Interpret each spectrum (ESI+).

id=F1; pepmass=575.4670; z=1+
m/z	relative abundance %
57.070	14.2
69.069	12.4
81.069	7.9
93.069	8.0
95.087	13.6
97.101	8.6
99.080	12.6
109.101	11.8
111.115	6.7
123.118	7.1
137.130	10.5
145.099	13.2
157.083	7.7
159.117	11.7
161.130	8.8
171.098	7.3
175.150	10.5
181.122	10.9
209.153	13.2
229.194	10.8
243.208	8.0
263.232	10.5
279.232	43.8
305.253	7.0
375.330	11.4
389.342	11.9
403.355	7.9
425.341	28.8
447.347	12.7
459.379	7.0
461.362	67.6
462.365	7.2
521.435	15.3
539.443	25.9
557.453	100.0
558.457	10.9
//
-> Best ion formula, uncertain: C36H63O5+.

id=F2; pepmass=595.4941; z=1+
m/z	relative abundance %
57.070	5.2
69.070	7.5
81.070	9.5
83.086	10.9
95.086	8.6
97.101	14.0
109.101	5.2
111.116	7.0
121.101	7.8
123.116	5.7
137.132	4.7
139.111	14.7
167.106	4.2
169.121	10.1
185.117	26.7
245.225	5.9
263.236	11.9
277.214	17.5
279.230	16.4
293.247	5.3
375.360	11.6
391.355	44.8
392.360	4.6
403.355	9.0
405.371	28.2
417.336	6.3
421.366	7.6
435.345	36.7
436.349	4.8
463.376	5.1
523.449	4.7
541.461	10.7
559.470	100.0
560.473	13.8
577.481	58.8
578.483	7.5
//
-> The ion is C36H67O6+.

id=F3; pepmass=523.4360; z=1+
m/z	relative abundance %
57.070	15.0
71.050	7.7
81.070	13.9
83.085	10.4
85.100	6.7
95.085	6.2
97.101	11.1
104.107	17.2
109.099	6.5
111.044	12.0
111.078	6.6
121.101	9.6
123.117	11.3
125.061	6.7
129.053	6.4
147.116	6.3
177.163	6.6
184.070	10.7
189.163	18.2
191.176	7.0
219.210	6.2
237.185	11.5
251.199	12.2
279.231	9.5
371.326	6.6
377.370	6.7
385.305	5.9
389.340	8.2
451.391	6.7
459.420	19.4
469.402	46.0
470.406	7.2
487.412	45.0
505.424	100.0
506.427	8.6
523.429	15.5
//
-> Precursor ion composition C32H59O5+; no structure assigned.

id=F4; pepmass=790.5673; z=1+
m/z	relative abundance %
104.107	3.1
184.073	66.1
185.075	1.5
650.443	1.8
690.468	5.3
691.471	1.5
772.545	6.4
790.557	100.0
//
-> No confident match or formula.

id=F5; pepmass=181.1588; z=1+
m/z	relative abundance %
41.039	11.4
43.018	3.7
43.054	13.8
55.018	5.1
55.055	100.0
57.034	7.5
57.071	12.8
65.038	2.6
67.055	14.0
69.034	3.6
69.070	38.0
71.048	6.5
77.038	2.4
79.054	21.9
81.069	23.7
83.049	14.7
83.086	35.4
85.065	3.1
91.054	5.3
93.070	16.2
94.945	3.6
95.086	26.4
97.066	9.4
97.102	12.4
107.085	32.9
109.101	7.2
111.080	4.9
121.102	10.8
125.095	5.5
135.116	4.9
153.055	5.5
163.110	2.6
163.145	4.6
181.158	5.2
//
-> The ion is C12H21O+.

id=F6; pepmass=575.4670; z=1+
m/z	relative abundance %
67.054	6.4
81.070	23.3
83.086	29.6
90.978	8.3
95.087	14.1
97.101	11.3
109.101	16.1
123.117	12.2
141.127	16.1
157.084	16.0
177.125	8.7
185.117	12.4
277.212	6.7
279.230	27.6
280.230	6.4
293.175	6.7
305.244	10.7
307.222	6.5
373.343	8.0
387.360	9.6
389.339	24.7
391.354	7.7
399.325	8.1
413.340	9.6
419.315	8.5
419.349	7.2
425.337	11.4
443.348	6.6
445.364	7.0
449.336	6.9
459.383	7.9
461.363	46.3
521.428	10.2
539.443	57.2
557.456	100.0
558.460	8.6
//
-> Formula only (level 4): ion C36H63O5+; adduct uncertain.

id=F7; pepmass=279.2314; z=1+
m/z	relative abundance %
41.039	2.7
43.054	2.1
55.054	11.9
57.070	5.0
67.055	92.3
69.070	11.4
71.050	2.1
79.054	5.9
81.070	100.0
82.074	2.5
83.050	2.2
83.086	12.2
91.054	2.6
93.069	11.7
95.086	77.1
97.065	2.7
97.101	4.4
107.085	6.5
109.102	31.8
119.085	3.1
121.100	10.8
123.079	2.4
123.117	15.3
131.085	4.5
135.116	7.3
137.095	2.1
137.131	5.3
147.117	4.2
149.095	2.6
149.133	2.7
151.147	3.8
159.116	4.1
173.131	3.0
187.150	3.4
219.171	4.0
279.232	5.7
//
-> The ion is C18H31O2+.

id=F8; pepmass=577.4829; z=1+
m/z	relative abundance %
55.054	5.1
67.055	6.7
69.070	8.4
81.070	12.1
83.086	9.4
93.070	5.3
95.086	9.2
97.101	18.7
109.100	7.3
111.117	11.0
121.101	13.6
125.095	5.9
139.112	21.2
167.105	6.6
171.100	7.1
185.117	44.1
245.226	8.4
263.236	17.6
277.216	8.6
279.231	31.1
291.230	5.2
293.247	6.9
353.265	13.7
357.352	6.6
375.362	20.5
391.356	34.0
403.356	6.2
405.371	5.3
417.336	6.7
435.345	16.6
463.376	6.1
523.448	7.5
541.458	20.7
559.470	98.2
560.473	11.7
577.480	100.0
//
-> Best ion formula, uncertain: C36H65O5+.

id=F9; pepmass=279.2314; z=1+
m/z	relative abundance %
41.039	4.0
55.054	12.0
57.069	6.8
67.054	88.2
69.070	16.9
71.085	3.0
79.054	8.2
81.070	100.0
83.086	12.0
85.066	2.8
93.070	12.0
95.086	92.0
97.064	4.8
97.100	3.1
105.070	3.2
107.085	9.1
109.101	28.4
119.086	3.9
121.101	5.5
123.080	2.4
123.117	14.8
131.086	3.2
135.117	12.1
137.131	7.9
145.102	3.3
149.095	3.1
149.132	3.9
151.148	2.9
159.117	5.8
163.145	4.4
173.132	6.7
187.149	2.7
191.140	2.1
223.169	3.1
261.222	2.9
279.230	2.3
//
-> The ion is C18H31O2+.

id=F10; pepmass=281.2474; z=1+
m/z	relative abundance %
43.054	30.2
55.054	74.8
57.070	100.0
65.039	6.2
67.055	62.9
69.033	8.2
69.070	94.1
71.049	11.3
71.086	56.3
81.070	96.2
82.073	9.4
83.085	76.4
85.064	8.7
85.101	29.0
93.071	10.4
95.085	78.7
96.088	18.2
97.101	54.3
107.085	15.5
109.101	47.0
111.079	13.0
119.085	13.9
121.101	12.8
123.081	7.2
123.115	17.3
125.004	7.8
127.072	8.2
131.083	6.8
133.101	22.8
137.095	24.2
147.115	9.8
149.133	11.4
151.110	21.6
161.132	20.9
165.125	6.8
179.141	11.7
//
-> The ion is C18H33O2+.

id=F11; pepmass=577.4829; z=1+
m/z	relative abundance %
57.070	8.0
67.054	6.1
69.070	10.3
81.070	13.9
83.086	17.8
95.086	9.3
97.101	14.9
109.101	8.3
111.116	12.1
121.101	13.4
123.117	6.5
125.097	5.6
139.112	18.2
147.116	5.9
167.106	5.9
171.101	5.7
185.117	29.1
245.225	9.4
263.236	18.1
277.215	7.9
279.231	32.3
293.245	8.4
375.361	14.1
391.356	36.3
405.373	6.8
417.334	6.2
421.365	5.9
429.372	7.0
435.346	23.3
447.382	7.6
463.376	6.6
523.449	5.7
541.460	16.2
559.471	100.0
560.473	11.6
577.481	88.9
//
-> Best ion formula, uncertain: C36H65O5+.

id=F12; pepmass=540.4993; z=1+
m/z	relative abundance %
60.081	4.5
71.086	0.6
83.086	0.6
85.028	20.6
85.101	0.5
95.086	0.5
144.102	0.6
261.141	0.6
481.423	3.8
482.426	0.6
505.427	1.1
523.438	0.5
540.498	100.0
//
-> Level 3: CAR 26:0 | C33H65NO4 | [M+H]+.

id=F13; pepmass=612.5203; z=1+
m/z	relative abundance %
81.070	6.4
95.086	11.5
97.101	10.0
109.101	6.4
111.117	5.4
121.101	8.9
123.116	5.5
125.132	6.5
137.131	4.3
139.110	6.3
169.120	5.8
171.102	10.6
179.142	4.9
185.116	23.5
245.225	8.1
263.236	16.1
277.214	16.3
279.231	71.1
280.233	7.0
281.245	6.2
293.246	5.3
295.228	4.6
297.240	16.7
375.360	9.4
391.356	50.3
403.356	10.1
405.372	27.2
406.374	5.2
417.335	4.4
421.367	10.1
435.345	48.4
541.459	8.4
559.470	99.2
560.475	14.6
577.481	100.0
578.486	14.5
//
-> C36H70NO6+; most likely C36H66O6 as [M+NH4]+. No structure assigned.

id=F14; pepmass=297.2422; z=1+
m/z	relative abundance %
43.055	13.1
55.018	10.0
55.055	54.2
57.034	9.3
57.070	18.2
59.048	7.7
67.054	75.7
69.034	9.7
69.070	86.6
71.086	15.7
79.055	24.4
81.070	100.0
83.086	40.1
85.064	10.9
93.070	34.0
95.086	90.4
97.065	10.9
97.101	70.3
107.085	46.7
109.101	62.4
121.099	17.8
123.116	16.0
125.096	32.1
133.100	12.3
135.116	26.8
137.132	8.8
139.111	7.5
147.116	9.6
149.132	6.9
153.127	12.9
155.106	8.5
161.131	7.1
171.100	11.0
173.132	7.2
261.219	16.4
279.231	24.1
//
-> The ion is C18H33O3+.

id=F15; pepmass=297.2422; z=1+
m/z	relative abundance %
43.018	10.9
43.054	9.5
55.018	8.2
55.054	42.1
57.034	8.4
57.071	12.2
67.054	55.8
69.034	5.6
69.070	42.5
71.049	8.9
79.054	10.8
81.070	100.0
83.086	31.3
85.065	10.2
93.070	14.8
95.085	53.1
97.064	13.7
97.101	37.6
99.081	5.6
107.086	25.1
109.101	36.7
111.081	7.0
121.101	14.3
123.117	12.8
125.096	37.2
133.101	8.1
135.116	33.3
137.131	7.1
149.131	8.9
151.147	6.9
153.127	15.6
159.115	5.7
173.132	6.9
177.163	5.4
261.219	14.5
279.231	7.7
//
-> The ion is C18H33O3+.

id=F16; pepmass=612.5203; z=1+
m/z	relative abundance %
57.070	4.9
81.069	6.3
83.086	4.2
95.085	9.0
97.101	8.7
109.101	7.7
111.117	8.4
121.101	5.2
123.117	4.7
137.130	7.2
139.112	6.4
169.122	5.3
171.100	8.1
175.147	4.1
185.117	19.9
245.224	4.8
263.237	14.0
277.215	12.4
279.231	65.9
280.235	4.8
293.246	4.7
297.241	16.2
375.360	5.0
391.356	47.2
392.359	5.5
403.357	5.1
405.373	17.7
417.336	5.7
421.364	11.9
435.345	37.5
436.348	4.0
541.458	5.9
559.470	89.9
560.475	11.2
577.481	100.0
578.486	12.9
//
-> C36H70NO6+; most likely C36H66O6 as [M+NH4]+. No structure assigned.

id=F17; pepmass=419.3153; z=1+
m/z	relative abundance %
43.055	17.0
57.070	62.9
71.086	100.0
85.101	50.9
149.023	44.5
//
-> Neutral formula C26H42O4 ([M+H]+); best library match Bis(3,5,5-trimethylhexyl) phthalate, SMILES C(COC(=O)c1ccccc1C(=O)OCCC(C)CC(C)(C)C)C(C)CC(C)(C)C. Ambiguous: Maxacalcitol (C=C1C(=CC=C2CCCC3(C)C2CCC3C(C)OCCC(C)(C)O)CC(O)CC1O) fits too.

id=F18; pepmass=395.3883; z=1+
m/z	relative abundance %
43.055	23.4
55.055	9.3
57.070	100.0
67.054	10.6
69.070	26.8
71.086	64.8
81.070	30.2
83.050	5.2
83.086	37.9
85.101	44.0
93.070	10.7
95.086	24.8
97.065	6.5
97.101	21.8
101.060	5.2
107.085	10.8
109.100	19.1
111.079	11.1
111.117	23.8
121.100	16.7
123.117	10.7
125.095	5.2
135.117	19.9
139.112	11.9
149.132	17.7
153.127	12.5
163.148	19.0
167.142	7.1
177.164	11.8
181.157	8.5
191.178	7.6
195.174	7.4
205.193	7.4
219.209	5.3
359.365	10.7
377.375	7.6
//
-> The ion is C26H51O2+.

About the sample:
Source: Homo sapiens
Instrument: 6545 Q-TOF LC/MS
Title: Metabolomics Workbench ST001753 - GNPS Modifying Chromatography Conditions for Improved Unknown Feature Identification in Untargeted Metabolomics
